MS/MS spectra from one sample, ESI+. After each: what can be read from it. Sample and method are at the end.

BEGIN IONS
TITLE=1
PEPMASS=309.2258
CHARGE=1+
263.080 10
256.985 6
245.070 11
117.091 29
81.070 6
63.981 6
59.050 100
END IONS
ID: Ion C15H33O6+, likely [M+H]+ of C15H32O6; structure open. Likely class: Organooxygen compounds. Retention 184 s.
Possible structures for C15H32O6 [M+H]+ (probability): PPG (5), CC(O)COC(C)COC(C)COC(C)COC(C)CO 0.28; CC(O)COCC(C)OC(C)COCC(C)OC(C)CO 0.08; CC(O)COC(C)COCC(C)OCC(C)OCC(C)O 0.04; OCCCOCCCOCCCOCCCOCCCO 0.03; not listed 0.57
Peak formulas, by exact mass: 59.050: C3H7O+; 81.070: C6H9+; 117.091: C6H13O2+

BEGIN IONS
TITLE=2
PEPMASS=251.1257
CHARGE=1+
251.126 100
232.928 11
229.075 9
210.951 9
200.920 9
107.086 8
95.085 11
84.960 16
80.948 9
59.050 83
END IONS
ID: Ion formula C12H20NaO4+; adduct and structure open. Another ion of the same compound would help confirm this. Retention 184 s.
Peak formulas, by exact mass: 59.050: C3H7O+; 95.085: C7H11+; 107.086: C8H11+; 251.126: C12H20NaO4+ precursor

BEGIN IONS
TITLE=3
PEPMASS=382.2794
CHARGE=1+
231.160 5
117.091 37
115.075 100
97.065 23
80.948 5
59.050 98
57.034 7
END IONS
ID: Ion C18H40NO7+, likely [M+NH4]+ of C18H36O7; structure open. Likely class: Organooxygen compounds. Retention 197 s.
Peak formulas, by exact mass: 57.034: C3H5O+; 59.050: C3H7O+; 97.065: C6H9O+; 115.075: C6H11O2+; 117.091: C6H13O2+

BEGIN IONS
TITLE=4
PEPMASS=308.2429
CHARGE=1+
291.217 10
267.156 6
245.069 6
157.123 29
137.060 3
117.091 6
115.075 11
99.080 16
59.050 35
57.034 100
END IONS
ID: Ion C15H34NO5+, likely [M+NH4]+ of C15H30O5; structure open. Retention 221 s.
Possible structures for C15H30O5 [M+NH4]+ (probability): C=CCOCC(C)OCC(C)OCC(C)OCC(C)O 0.44; 2-[2-[2-(2-prop-2-enoxypropoxy)propoxy]propoxy]propan-1-ol, C=CCOC(C)COC(C)COC(C)COC(C)CO 0.09; CC1COC(C)COC(C)COC(C)COC(C)CO1 (in silico) 0.03; not listed 0.44
Peak formulas, by exact mass: 57.034: C3H5O+; 59.050: C3H7O+; 99.080: C6H11O+; 115.075: C6H11O2+; 117.091: C6H13O2+; 157.123: C9H17O2+; 291.217: C15H31O5+ (NH3 lost)

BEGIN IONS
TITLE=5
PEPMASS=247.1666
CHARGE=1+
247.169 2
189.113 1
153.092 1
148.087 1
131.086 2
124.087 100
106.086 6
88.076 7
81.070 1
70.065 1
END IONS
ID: Ion formula C12H19N6+; adduct and structure open. Retention 224 s.
Peak formulas, by exact mass: 124.087: C6H10N3+; 247.169: C12H19N6+ precursor

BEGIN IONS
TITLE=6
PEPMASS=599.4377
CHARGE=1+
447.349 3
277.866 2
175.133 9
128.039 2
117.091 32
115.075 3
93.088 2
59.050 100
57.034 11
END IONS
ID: PPG (10), C30H62O11, [M+H]+, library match (level 2). SMILES CC(O)COC(C)COC(C)COC(C)COC(C)COC(C)COC(C)COC(C)COC(C)COC(C)CO. (Organic oxygen compounds / Organooxygen compounds). Retention 266 s.
Peak formulas, by exact mass: 57.034: C3H5O+; 59.050: C3H7O+; 115.075: C6H11O2+; 117.091: C6H13O2+; 175.133: C9H19O3+

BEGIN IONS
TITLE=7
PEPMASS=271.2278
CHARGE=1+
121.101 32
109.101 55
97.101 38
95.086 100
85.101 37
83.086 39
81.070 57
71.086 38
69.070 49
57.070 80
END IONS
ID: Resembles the [M+H]+ spectrum of 8-hydroxy-8-(3-octyloxiran-2-yl)octanoic acid (CCCCCCCCC1OC1C(O)CCCCCCC(=O)O, m/z 315.2530); the precursor differs by -C2H4O. Likely C16H30O3, observed as [M+H]+. The formula is firmer than the structure. Retention 311 s.
Peak formulas, by exact mass: 57.070: C4H9+; 69.070: C5H9+; 71.086: C5H11+; 81.070: C6H9+; 83.086: C6H11+; 95.086: C7H11+; 97.101: C7H13+; 109.101: C8H13+; 121.101: C9H13+

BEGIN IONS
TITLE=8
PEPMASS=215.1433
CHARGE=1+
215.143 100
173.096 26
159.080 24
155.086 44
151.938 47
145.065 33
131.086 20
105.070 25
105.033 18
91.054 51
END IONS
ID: Ion formula C15H19O+; adduct and structure open. Retention 315 s.
Peak formulas, by exact mass: 91.054: C7H7+; 105.033: C7H5O+; 105.070: C8H9+; 131.086: C10H11+ (C5H8O lost); 145.065: C10H9O+ (C5H10 lost); 155.086: C12H11+ (C3H8O lost); 159.080: C11H11O+ (C4H8 lost); 173.096: C12H13O+ (C3H6 lost); 215.143: C15H19O+ precursor

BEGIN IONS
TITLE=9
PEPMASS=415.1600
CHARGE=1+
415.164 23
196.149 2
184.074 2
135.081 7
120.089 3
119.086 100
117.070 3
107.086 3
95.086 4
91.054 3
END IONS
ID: Formula C19H26O10 ([M+H]+), rings plus double bonds: 7. No structure assigned. Retention 319 s.
Peak formulas, by exact mass: 119.086: C9H11+; 135.081: C9H11O+; 415.164: C19H27O10+ precursor

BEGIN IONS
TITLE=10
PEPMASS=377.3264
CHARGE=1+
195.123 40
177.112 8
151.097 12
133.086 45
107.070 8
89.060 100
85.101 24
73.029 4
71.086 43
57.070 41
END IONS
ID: Ion formula C21H45O5+; adduct and structure open. Likely class: Organooxygen compounds. Retention 333 s.
Peak formulas, by exact mass: 57.070: C4H9+; 71.086: C5H11+; 85.101: C6H13+; 107.070: C4H11O3+; 151.097: C6H15O4+; 195.123: C8H19O5+

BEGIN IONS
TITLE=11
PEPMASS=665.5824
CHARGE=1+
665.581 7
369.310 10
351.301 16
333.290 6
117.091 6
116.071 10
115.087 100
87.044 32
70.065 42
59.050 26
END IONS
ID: Ion C40H77N2O5+, likely [M+H]+ of C40H76N2O5; structure open. Likely class: Carboxylic acids and derivatives. Retention 337 s.
Possible structures for C40H76N2O5 [M+H]+ (probability): CCCCCCCCCCCCCC(CC(=O)NC(CCCN)C(=O)O)OC(=O)CCCCCCCCCC1CC1CCCCCC 0.47; CCCCCCCCCC=CCCCCCCCC(=O)OC(CCCCCCCC)CCCCCCC(=O)NC(CCCN)C(=O)O 0.12; CCCCCCC=CCCCCCCCC(=O)OC(CCCCCCCCCC)CCCCCCCC(=O)NC(CCCN)C(=O)O 0.03; not listed 0.38
Peak formulas, by exact mass: 59.050: C3H7O+; 70.065: C4H8N+; 87.044: C4H7O2+; 115.087: C5H11N2O+; 116.071: C5H10NO2+; 333.290: C21H37N2O+; 351.301: C21H39N2O2+; 369.310: C21H41N2O3+; 665.581: C40H77N2O5+ precursor

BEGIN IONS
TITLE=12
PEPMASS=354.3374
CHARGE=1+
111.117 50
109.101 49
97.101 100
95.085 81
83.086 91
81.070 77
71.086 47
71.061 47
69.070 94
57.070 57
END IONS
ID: Ion formula C22H44NO2+; adduct and structure open. Retention 343 s.
Peak formulas, by exact mass: 57.070: C4H9+; 69.070: C5H9+; 71.086: C5H11+; 81.070: C6H9+; 83.086: C6H11+; 95.085: C7H11+; 97.101: C7H13+; 109.101: C8H13+; 111.117: C8H15+

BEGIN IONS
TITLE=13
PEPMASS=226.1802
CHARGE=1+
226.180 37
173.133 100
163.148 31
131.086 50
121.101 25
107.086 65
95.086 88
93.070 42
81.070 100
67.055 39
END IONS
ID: Ion formula C13H24NO2+; adduct and structure open. Retention 344 s.
Peak formulas, by exact mass: 67.055: C5H7+; 81.070: C6H9+; 93.070: C7H9+; 95.086: C7H11+; 107.086: C8H11+; 121.101: C9H13+; 131.086: C10H11+ (C3H13NO2 lost); 163.148: C12H19+ (CH5NO2 lost); 173.133: C13H17+ (2 H2O + NH3 lost); 226.180: C13H24NO2+ precursor

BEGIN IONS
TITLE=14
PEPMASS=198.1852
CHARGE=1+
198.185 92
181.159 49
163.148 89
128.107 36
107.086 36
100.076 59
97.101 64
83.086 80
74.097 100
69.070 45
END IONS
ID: Ion formula C12H24NO+; adduct and structure open. Likely class: Fatty Acyls. Retention 344 s.
Possible structures for C12H25NO2 [M+H-H2O]+ (probability): 3-hydroxydodecanamide, CCCCCCCCCC(O)CC(N)=O 0.07; CCCCCCC(O)CCCCC(N)=O (in silico) 0.03; not listed 0.90
Peak formulas, by exact mass: 69.070: C5H9+; 74.097: C4H12N+; 83.086: C6H11+; 97.101: C7H13+; 100.076: C5H10NO+ (C7H14 lost); 107.086: C8H11+ (C4H13NO lost); 128.107: C7H14NO+ (C5H10 lost); 163.148: C12H19+ (H2O + NH3 lost); 181.159: C12H21O+ (NH3 lost); 198.185: C12H24NO+ precursor

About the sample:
Species: Homo sapiens
Acquired on: Q Exactive
Study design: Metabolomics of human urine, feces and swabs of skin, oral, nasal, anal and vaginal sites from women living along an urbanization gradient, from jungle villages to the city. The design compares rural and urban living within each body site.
Material: standard mix of compounds
Method: C18 positive ESI, Q Exactive
Run type: standard
Data set: Amerindians UrbanizationGradient
Keywords: feces, urine, skin, urban
